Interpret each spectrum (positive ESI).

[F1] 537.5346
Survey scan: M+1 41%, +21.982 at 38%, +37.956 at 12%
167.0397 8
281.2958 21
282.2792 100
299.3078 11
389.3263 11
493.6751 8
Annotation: C34H69N2O2+; most likely C34H68N2O2 as [M+H]+. No structure assigned. Class: Fatty Acyls. Estimated probability 0.97. RT 18.0 min. Energy setting: 50.
Possible structures for C34H68N2O2 [M+H]+ (probability): N-[2-(hexadecanoylamino)ethyl]hexadecanamide, CCCCCCCCCCCCCCCC(=O)NCCNC(=O)CCCCCCCCCCCCCCC 0.55 | 2-hexyl-N-[2-(2-hexyldecanoylamino)ethyl]decanamide, CCCCCCCCC(CCCCCC)C(=O)NCCNC(=O)C(CCCCCC)CCCCCCCC 0.04 | other 0.41
Peak formulas, by exact mass: 281.2958 = C18H37N2+ | 282.2792 = C18H36NO+

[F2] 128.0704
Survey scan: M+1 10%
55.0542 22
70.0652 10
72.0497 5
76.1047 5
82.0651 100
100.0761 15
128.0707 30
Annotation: The ion is C6H10NO2+. Estimated probability 1.00. RT 18.0 min. Energy setting: 50.
Peak formulas, by exact mass: 55.0542 = C4H7+ | 70.0652 = C4H8N+ | 82.0651 = C5H8N+ | 100.0761 = C5H10NO+ | 128.0707 = C6H10NO2+ precursor

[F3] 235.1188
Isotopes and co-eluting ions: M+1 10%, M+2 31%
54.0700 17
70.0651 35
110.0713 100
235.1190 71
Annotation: C11H14N4O2, seen as [M+H]+; assigned to Cyclo(his-pro), O=C1C(Cc2cnc[nH]2)N=C(O)C2CCCN12. Class: Carboxylic acids and derivatives. Estimated probability 0.96. RT 18.0 min. Energy setting: 50.
Possible structures for C11H14N4O2 [M+H]+ (probability): Cyclo(his-pro), O=C1C(Cc2cnc[nH]2)N=C(O)C2CCCN12 0.96 | other 0.04
Peak formulas, by exact mass: 70.0651 = C4H8N+ pyrrolinium (proline/pyrrolidine immonium) | 110.0713 = C5H8N3+ histidine immonium | 235.1190 = C11H15N4O2+ precursor

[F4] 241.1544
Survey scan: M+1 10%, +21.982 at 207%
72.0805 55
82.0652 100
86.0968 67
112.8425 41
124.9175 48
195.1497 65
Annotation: C12H21N2O3+; most likely C12H20N2O3 as [M+H]+. No structure assigned. Class: Carboxylic acids and derivatives. Estimated probability 0.90. RT 18.0 min. Energy setting: 50.
Peak formulas, by exact mass: 72.0805 = C4H10N+ | 82.0652 = C5H8N+ | 86.0968 = C5H12N+ | 195.1497 = C11H19N2O+

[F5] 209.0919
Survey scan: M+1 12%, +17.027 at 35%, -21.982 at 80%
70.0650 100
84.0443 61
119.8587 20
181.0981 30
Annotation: The ion is C10H13N2O3+. Class: Carboxylic acids and derivatives. Estimated probability 1.00. RT 18.0 min. Energy setting: 50.
Possible structures (probability): 1,7-diazatricyclo[7.3.0.03,7]dodecane-2,6,8-trione, O=C1C2CCC(=O)N2C(=O)C2CCCN12 as [M+H]+ 0.21 | Cyclo(Pro-Glu), O=C(O)CCC1NC(=O)C2CCCN2C1=O as [M+H-H2O]+ 0.10 | PyroGlu-Pro, O=C1CCC(C(=O)N2CCCC2C(=O)O)N1 as [M+H-H2O]+ 0.06 | other 0.63
Peak formulas, by exact mass: 70.0650 = C4H8N+ | 84.0443 = C4H6NO+

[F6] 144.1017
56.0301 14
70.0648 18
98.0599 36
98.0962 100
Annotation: The ion is C7H14NO2+. Class: Carboxylic acids and derivatives. Estimated probability 1.00. RT 18.0 min. Energy setting: 50.
Peak formulas, by exact mass: 70.0648 = C4H8N+ | 98.0599 = C5H8NO+ | 98.0962 = C6H12N+

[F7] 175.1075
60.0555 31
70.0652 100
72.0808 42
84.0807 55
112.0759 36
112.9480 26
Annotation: The ion is C7H15N2O3+. Class: Carboxylic acids and derivatives. Estimated probability 0.99. RT 18.0 min. Energy setting: 50.
Possible structures for C7H14N2O3 [M+H]+ (probability): N-epsilon-Formyl-L-lysine, NC(CCCCNC=O)C(=O)O 0.19 | other 0.81
Peak formulas, by exact mass: 70.0652 = C4H8N+ | 72.0808 = C4H10N+ | 84.0807 = C5H10N+ | 112.0759 = C6H10NO+

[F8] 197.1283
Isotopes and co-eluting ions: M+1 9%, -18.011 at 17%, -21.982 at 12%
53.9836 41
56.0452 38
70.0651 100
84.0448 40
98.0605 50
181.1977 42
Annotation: The ion is C10H17N2O2+. Estimated probability 0.93. RT 18.0 min. Energy setting: 50.
Peak formulas, by exact mass: 70.0651 = C4H8N+ | 84.0448 = C4H6NO+ | 98.0605 = C5H8NO+

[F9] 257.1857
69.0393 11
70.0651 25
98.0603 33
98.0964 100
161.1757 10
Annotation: The ion is C13H25N2O3+. Estimated probability 0.97. RT 18.0 min. Energy setting: 50.
Peak formulas, by exact mass: 70.0651 = C4H8N+ | 98.0603 = C5H8NO+ | 98.0964 = C6H12N+

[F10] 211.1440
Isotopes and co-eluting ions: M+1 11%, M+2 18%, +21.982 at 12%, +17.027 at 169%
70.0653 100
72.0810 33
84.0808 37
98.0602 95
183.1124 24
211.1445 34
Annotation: The ion is C11H19N2O2+. Class: Carboxylic acids and derivatives. Estimated probability 1.00. RT 18.0 min. Energy setting: 50.
Peak formulas, by exact mass: 70.0653 = C4H8N+ | 72.0810 = C4H10N+ | 84.0808 = C5H10N+ | 98.0602 = C5H8NO+ | 183.1124 = C9H15N2O2+ | 211.1445 = C11H19N2O2+ precursor

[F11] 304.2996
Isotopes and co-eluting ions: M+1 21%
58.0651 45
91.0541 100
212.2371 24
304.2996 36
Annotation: [M]+ of C21H38N: Benzododecinium, CCCCCCCCCCCC[N+](C)(C)Cc1ccccc1, or an isomer much like it. Class: Benzene and substituted derivatives. Estimated probability 0.97. RT 18.0 min. Energy setting: 50.
Possible structures for C21H38N [M]+ (probability): Benzododecinium, CCCCCCCCCCCC[N+](C)(C)Cc1ccccc1 0.97 | other 0.03
Peak formulas, by exact mass: 58.0651 = C3H8N+ | 91.0541 = C7H7+ | 212.2371 = C14H30N+ | 304.2996 = C21H38N+ precursor

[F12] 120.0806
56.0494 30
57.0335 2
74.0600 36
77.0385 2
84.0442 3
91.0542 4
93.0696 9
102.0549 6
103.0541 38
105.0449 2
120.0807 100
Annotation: The ion is C8H10N+. May be an in-source fragment. Estimated probability 1.00. RT 18.0 min. Energy setting: 50.
Peak formulas, by exact mass: 56.0494 = C3H6N+ | 77.0385 = C6H5+ | 91.0542 = C7H7+ | 93.0696 = C7H9+ | 103.0541 = C8H7+ | 120.0807 = C8H10N+ precursor

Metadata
MS platform: Thermo Orbitrap Exploris 240
Run type: pooled QC
This injection: material: Bacterial cells
Project: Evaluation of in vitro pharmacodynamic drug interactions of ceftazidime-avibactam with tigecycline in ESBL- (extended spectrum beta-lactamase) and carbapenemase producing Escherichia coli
